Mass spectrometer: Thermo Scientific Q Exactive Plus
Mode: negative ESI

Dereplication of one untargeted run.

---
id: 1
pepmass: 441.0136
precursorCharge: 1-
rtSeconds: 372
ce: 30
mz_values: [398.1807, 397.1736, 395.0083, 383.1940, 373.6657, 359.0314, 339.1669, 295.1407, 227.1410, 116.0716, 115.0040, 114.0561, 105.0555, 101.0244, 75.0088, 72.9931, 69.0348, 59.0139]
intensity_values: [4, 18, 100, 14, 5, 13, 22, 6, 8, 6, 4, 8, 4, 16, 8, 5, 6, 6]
assignment: [null, null, "C12H18Cl3O8- (loss of CH2O2)", null, null, "C12H17Cl2O8- (loss of CH3ClO2)", null, null, null, null, "C4H3O4-", null, "C4H9O3-", "C4H5O3-", "C2H3O3-", "C2HO3-", "C4H5O-", "C2H3O2-"]
Call: Composition C13H20Cl3O10-; not identified further. Class: Organooxygen compounds. Confidence 0.98.

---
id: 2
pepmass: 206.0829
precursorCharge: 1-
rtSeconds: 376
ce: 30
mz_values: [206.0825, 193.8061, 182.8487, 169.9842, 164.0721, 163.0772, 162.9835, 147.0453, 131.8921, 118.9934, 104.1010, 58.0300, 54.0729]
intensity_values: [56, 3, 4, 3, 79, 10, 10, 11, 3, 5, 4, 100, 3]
assignment: ["C11H12NO3- precursor", null, null, null, "C9H10NO2- (loss of C2H2O)", "C10H11O2- (loss of HNCO)", null, "C9H7O2- (loss of C2H5NO)", null, null, null, "C2H4NO-", null]
Call: Ion C11H12NO3-, likely [M-H]- of C11H13NO3; structure open. Confidence 0.99.
Chance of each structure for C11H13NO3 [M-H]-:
3-acetamido-3-phenylpropanoic acid, CC(=O)NC(CC(=O)O)c1ccccc1 (0.19)
N-acetylphenylalanine, CC(=O)NC(Cc1ccccc1)C(=O)O (0.07)
something else (0.74)

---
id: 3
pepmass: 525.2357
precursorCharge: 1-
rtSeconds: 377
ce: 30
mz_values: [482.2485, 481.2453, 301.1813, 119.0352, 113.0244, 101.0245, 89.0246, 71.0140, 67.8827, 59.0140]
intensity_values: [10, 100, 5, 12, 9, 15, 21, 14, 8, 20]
assignment: [null, "C25H37O9- (loss of CO2)", "C19H25O3-", "C4H7O4-", "C5H5O3-", "C4H5O3-", "C3H5O3-", "C3H3O2-", null, "C2H3O2-"]
Call: Ion C26H37O11-, likely [M-H]- of C26H38O11; structure open. Confidence 0.99.
Chance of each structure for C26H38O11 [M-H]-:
C=C1C2CCC3C4(C)CC(OC5OC(CO)C(O)C(O)C5O)CC(C(=O)O)(C(=O)O)C4CCC3(C2)C1O (0.17)
something else (0.83)

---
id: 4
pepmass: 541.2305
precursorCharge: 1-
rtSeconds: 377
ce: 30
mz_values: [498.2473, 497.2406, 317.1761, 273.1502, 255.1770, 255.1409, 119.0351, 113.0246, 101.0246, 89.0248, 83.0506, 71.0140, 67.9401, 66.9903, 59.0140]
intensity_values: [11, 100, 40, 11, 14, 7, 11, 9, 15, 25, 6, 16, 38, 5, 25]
assignment: [null, "C25H37O10- (loss of CO2)", "C19H25O4-", "C17H21O3-", null, null, "C4H7O4-", "C5H5O3-", "C4H5O3-", "C3H5O3-", "C5H7O-", "C3H3O2-", null, null, "C2H3O2-"]
Call: Ion C26H37O12-, likely [M-H]- of C26H38O12; structure open. Confidence 0.97.

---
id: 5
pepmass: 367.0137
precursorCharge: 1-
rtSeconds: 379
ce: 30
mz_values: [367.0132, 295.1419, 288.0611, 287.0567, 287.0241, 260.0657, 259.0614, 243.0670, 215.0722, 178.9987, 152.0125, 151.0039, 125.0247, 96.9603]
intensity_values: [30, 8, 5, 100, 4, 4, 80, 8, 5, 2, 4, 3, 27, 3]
assignment: ["C15H11O9S- precursor", null, null, "C15H11O6- (loss of SO3)", null, null, "C14H11O5-", "C14H11O4-", "C13H11O3-", null, null, null, "C6H5O3-", null]
Call: Ion C15H11O9S-, likely [M-H]- of C15H12O9S; structure open. Confidence 1.00.

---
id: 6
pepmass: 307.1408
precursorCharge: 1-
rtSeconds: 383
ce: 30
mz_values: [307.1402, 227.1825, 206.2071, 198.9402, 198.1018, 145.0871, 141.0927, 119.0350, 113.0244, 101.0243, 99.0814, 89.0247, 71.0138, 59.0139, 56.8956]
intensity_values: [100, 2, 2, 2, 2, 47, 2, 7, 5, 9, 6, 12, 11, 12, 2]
assignment: ["C13H23O8- precursor", null, null, null, null, "C7H13O3-", "C8H13O2-", "C4H7O4-", "C5H5O3-", "C4H5O3-", "C6H11O-", "C3H5O3-", "C3H3O2-", "C2H3O2-", null]
Call: Ion C13H23O8-, likely [M-H]- of C13H24O8; structure open. Class: Fatty Acyls. Confidence 0.97.

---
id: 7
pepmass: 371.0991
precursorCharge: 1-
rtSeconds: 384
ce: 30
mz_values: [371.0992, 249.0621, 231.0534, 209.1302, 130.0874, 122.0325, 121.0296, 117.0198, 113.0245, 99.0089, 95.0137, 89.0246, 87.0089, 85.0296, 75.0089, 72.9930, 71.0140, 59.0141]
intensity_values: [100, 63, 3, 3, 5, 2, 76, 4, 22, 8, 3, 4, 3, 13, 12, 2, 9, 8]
assignment: ["C16H19O10- precursor", "C9H13O8-", null, null, null, null, "C7H5O2-", "C4H5O4-", "C5H5O3-", "C4H3O3-", "C5H3O2-", "C3H5O3-", "C3H3O3-", "C4H5O2-", "C2H3O3-", "C2HO3-", "C3H3O2-", "C2H3O2-"]
Call: C16H20O10, seen as [M-H]-. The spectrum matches 6-(3-benzoyloxy-2-hydroxypropoxy)-3,4,5-trihydroxyoxane-2-carboxylic acid, O=C(OCC(O)COC1OC(C(=O)O)C(O)C(O)C1O)c1ccccc1 (MSI level 2). Regioisomers cannot be ruled out by MS2. Class: Organooxygen compounds.

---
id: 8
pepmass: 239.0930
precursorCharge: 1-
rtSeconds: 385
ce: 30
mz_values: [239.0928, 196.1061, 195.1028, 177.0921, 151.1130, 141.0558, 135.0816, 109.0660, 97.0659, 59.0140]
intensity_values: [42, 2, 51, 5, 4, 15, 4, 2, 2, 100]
assignment: ["C12H15O5- precursor", null, "C11H15O3- (loss of CO2)", "C11H13O2- (loss of CH2O3)", "C10H15O- (loss of C2O4)", null, "C9H11O-", null, "C6H9O-", "C2H3O2-"]
Call: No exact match. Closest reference: 12-hydroxyjasmonic acid, O=C(O)CC1CCC(=O)C1CC=CCCO ([M-H]- 225.1132), shifted by +13.9793 (+O -H2). That gives C12H16O5 ([M-H]-). The scaffold is a hypothesis.

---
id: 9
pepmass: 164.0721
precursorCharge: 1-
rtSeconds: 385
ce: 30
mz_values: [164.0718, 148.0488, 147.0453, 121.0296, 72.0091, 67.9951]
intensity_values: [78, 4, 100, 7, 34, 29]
assignment: ["C9H10NO2- precursor", null, "C9H7O2- (loss of NH3)", "C7H5O2- (loss of C2H5N)", "C2H2NO2- (loss of C7H8)", null]
Call: Composition C9H10NO2-; not identified further. May be an in-source fragment. Confidence 1.00.

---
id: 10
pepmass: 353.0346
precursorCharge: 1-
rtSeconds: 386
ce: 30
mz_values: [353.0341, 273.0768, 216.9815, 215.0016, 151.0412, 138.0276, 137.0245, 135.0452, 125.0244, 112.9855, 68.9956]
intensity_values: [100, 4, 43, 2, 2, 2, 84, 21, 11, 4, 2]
assignment: ["C15H13O8S- precursor", "C15H13O5- (loss of SO3)", "C7H5O6S-", null, null, null, "C7H5O3-", "C8H7O2-", "C6H5O3-", null, null]
Call: Composition C15H13O8S-; not identified further. Confidence 0.99.

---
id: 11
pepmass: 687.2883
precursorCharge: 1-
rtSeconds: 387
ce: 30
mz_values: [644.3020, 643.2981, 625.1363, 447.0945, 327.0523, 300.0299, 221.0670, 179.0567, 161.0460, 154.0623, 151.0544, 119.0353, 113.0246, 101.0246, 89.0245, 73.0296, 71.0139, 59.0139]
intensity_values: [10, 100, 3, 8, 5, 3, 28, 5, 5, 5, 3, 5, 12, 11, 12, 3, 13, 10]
assignment: [null, "C31H47O14- (loss of CO2)", null, null, null, null, "C8H13O7-", "C6H11O6-", "C6H9O5-", null, null, "C4H7O4-", "C5H5O3-", "C4H5O3-", "C3H5O3-", null, "C3H3O2-", "C2H3O2-"]
Call: Ion C32H47O16-, likely [M-H]- of C32H48O16; structure open. Confidence 0.97.
Chance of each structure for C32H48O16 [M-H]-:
C=C1C2CCC3C4(C)CC(OC5OC(CO)C(O)C(O)C5OC5OC(CO)C(O)C(O)C5O)CC(C(=O)O)(C(=O)O)C4CCC3(C2)C1O (in silico) (0.11)
something else (0.89)

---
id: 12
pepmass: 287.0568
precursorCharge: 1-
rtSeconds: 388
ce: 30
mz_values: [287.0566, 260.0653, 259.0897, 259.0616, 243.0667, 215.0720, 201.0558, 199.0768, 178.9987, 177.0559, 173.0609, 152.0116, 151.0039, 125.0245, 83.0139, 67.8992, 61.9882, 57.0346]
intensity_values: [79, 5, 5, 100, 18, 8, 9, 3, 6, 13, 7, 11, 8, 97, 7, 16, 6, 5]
assignment: ["C15H11O6- precursor", null, null, "C14H11O5- (loss of CO)", "C14H11O4- (loss of CO2)", "C13H11O3- (loss of C2O3)", "C12H9O3- (loss of C3H2O3)", "C13H11O2- (loss of C2O4)", null, null, "C11H9O2-", "C7H4O4-•", null, "C6H5O3-", "C4H3O2-", null, null, "C3H5O-"]
Call: Level 2: Dihydrokaempferol | C15H12O6 | [M-H]- | O=C1c2c(O)cc(O)cc2OC(c2ccc(O)cc2)C1O Could also be Maesopsin (O=C1c2c(O)cc(O)cc2OC1(O)Cc1ccc(O)cc1). Belongs to Phenylpropanoids and polyketides > Flavonoids.

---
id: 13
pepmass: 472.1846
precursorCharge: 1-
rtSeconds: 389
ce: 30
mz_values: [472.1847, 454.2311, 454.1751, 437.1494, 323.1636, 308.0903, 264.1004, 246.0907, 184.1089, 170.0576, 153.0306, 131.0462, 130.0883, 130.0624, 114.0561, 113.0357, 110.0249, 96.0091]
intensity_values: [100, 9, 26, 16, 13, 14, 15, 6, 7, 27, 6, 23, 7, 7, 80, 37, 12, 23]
assignment: ["C22H26N5O7- precursor", null, null, null, "C19H21N3O2-•", null, "C14H16O5-•", null, "C8H14N3O2-", "C6H8N3O3-", "C6H5N2O3-", "C4H7N2O3-", "C6H12NO2-", "C4H8N3O2-", "C5H8NO2-", "C4H5N2O2-", "C5H4NO2-", "C4H2NO2-"]
Call: Ion C22H26N5O7-, likely [M-H]- of C22H27N5O7; structure open. Class: Polypeptides. Confidence 0.96.
Chance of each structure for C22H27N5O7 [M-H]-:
NC(CC(=O)O)C(=O)NCC(=O)NC(Cc1c[nH]c2ccccc12)C(=O)N1CCCC1C(=O)O (in silico) (0.14)
NC(CC(=O)O)C(=O)NC(Cc1c[nH]c2ccccc12)C(=O)NCC(=O)N1CCCC1C(=O)O (in silico) (0.06)
something else (0.80)

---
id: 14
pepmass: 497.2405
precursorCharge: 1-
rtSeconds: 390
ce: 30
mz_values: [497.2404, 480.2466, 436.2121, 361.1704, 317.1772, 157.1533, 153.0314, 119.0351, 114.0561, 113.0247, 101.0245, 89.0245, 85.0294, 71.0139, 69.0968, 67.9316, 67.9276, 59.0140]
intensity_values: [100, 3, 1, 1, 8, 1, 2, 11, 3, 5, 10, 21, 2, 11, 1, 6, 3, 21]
assignment: ["C25H37O10- precursor", null, null, null, null, null, null, "C4H7O4-", null, "C5H5O3-", "C4H5O3-", "C3H5O3-", "C4H5O2-", "C3H3O2-", null, null, null, "C2H3O2-"]
Call: Ion C25H37O10-, likely [M-H]- of C25H38O10; structure open. Confidence 0.95.

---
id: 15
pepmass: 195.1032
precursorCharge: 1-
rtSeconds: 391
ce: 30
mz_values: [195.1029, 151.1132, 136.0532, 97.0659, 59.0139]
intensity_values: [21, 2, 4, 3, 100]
assignment: ["C11H15O3- precursor", null, null, null, "C2H3O2-"]
Call: Ion C11H15O3-, likely [M-H]- of C11H16O3; structure open. Confidence 0.97.
Chance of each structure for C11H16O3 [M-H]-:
2-[2-[(Z)-but-2-enyl]-3-oxocyclopentyl]acetic acid, CC=CCC1C(=O)CCC1CC(=O)O (0.16)
3-Oxo-2(R)-(2Z)2-penten-1(R)-yl-cyclopentaneacetic acid, CC=CCC1CC(=O)CC1CC(=O)O (0.13)
something else (0.71)

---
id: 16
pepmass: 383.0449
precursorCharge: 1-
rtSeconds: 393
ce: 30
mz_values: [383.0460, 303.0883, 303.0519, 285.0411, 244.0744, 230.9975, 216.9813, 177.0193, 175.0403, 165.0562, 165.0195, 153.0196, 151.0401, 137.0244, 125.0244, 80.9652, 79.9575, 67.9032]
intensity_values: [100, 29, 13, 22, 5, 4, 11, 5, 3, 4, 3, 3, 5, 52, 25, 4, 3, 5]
assignment: ["C16H15O9S- precursor", "C16H15O6- (loss of SO3)", "C15H11O7- (loss of CH4O2S)", "C15H9O6- (loss of CH6O3S)", null, "C8H7O6S-", "C7H5O6S-", "C9H5O4-", "C10H7O3-", "C9H9O3-", "C8H5O4-", "C7H5O4-", "C8H7O3-", "C7H5O3-", "C6H5O3-", "HO3S-", null, null]
Call: Ion C16H15O9S-, likely [M-H]- of C16H16O9S; structure open. Class: Flavonoids. Confidence 0.93.

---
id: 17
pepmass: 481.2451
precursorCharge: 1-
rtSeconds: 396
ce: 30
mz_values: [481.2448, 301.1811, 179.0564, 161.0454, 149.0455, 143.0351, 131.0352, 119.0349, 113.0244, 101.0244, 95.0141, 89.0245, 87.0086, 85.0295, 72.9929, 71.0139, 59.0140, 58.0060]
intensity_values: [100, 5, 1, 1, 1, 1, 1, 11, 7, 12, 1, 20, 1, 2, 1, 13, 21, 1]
assignment: ["C25H37O9- precursor", "C19H25O3-", "C6H11O6-", null, null, "C6H7O4-", null, "C4H7O4-", "C5H5O3-", "C4H5O3-", "C5H3O2-", "C3H5O3-", null, "C4H5O2-", null, "C3H3O2-", "C2H3O2-", null]
Call: Composition C25H37O9-; not identified further. Confidence 0.98.

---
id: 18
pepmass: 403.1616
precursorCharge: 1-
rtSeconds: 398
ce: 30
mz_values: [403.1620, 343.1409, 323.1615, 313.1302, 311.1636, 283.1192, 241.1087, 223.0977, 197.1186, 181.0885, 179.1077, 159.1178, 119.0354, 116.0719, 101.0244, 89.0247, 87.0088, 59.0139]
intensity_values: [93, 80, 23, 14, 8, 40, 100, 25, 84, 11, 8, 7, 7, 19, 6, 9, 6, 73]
assignment: ["C18H27O10- precursor", "C16H23O8- (loss of C2H4O2)", null, "C15H21O7- (loss of C3H6O3)", null, "C14H19O6-", "C12H17O5-", "C12H15O4-", "C11H17O3-", null, "C11H15O2-", "C12H15-", "C4H7O4-", null, "C4H5O3-", "C3H5O3-", "C3H3O3-", "C2H3O2-"]
Call: Composition C18H27O10-; not identified further. Confidence 1.00.

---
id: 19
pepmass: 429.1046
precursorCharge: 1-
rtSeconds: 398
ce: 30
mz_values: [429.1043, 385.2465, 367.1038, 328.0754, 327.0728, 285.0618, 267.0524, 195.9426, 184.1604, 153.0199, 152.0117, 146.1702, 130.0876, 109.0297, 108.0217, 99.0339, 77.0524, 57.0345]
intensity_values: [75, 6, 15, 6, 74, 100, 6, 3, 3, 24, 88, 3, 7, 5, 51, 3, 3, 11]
assignment: ["C18H21O12- precursor", null, "C17H19O9- (loss of CH2O3)", null, "C14H15O9-", "C12H13O8-", null, null, null, "C7H5O4-", "C7H4O4-•", null, null, "C6H5O2-", "C6H4O2-•", null, null, "C3H5O-"]
Call: Ion C18H21O12-, likely [M-H]- of C18H22O12; structure open. Confidence 0.98.

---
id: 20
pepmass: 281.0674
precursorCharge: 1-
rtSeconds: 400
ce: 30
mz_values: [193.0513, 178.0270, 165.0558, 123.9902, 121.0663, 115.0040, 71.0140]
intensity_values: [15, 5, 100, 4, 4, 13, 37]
assignment: ["C10H9O4- (loss of C3H4O3)", null, "C9H9O3-", null, null, "C4H3O4-", "C3H3O2-"]
Call: Ion C13H13O7-, likely [M-H]- of C13H14O7; structure open. Confidence 0.99.

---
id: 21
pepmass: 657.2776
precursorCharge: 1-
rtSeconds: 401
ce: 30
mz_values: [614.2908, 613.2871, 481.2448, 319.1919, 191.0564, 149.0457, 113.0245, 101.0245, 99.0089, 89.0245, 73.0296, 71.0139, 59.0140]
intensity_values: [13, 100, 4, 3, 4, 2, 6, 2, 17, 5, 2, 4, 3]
assignment: [null, "C30H45O13- (loss of CO2)", "C25H37O9-", null, null, null, "C5H5O3-", null, "C4H3O3-", "C3H5O3-", null, null, null]
Call: Ion C31H45O15-, likely [M-H]- of C31H46O15; structure open. Class: Prenol lipids. Confidence 0.97.

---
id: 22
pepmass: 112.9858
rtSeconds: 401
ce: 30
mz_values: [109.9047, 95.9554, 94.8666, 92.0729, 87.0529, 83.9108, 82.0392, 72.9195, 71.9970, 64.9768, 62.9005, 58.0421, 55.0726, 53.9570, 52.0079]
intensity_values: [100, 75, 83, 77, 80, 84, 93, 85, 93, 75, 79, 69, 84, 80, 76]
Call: Not annotated.

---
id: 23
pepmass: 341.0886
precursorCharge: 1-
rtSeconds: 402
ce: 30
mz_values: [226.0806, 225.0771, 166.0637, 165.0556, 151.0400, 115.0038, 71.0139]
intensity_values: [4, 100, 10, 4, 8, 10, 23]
assignment: [null, "C11H13O5-", null, "C9H9O3-", "C8H7O3-", "C4H3O4-", "C3H3O2-"]
Call: Ion C15H17O9-, likely [M-H]- of C15H18O9; structure open. Confidence 1.00.
Chance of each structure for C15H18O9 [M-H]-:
COc1cc(CCC(=O)OC(CC(=O)O)C(=O)O)cc(OC)c1O (in silico) (0.21)
something else (0.79)

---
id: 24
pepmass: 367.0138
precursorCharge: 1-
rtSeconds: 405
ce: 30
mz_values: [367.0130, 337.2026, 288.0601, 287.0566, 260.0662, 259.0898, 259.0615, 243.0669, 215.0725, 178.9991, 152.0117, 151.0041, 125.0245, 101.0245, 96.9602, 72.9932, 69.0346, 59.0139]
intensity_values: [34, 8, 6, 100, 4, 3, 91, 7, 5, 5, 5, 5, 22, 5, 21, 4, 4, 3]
assignment: ["C15H11O9S- precursor", null, null, "C15H11O6- (loss of SO3)", null, null, "C14H11O5-", "C14H11O4-", null, null, null, null, "C6H5O3-", "C4H5O3-", "HO4S-", null, null, null]
Call: Ion C15H11O9S-, likely [M-H]- of C15H12O9S; structure open. Confidence 0.99.

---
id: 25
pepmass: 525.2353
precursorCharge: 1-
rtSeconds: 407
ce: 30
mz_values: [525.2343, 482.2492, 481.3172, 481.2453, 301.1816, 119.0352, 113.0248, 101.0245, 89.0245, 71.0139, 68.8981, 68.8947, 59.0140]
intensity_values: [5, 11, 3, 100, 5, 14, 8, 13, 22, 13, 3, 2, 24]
assignment: ["C26H37O11- precursor", null, null, "C25H37O9- (loss of CO2)", "C19H25O3-", "C4H7O4-", "C5H5O3-", "C4H5O3-", "C3H5O3-", "C3H3O2-", null, null, "C2H3O2-"]
Call: Ion C26H37O11-, likely [M-H]- of C26H38O11; structure open. Confidence 0.99.
Chance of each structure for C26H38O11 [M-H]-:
C=C1C2CCC3C4(C)CC(OC5OC(CO)C(O)C(O)C5O)CC(C(=O)O)(C(=O)O)C4CCC3(C2)C1O (0.17)
something else (0.83)

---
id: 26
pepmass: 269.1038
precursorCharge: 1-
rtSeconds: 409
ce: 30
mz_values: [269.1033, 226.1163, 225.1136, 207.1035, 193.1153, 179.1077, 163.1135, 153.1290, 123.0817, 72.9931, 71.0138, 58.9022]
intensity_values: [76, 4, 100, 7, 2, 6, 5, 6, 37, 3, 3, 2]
assignment: ["C13H17O6- precursor", null, "C12H17O4- (loss of CO2)", "C12H15O3- (loss of CH2O3)", null, "C11H15O2- (loss of C2H2O4)", "C11H15O-", "C10H17O-", "C8H11O-", null, null, null]
Call: Ion C13H17O6-, likely [M-H]- of C13H18O6; structure open. Confidence 0.98.

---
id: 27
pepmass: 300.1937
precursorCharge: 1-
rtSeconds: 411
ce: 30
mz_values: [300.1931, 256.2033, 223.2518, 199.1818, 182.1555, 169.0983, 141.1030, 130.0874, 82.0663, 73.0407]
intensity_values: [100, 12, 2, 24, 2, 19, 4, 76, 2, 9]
assignment: ["C14H26N3O4- precursor", "C13H26N3O2- (loss of CO2)", null, "C11H23N2O-", null, "C8H13N2O2-", "C7H13N2O-", "C6H12NO2-", null, "C2H5N2O-"]
Call: Composition C14H26N3O4-; not identified further. Confidence 1.00.

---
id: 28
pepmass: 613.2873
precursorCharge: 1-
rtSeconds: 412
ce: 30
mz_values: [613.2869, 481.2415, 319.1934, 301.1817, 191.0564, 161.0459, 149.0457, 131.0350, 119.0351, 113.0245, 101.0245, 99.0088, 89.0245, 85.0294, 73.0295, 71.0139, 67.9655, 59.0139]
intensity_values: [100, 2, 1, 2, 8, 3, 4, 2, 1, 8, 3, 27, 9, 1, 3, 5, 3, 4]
assignment: ["C30H45O13- precursor", null, null, "C19H25O3-", "C7H11O6-", "C6H9O5-", "C5H9O5-", "C5H7O4-", "C4H7O4-", "C5H5O3-", "C4H5O3-", "C4H3O3-", "C3H5O3-", "C4H5O2-", "C3H5O2-", "C3H3O2-", null, "C2H3O2-"]
Call: Composition C30H45O13-; not identified further. Class: Prenol lipids. Confidence 1.00.

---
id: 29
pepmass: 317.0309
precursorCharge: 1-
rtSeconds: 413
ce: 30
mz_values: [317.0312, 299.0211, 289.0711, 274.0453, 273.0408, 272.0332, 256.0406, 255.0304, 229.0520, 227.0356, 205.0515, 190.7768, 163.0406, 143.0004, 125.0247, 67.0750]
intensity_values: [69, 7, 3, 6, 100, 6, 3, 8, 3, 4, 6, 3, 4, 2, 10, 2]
assignment: ["C15H9O8- precursor", null, null, null, "C14H9O6- (loss of CO2)", null, null, null, null, null, null, null, null, null, null, null]
Call: Ion C15H9O8-, likely [M-H]- of C15H10O8; structure open. Confidence 0.99.
Chance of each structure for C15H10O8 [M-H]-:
Norwedelic acid, O=C(O)c1c(-c2c(O)cc(O)cc2O)oc2cc(O)c(O)cc12 (0.10)
something else (0.90)
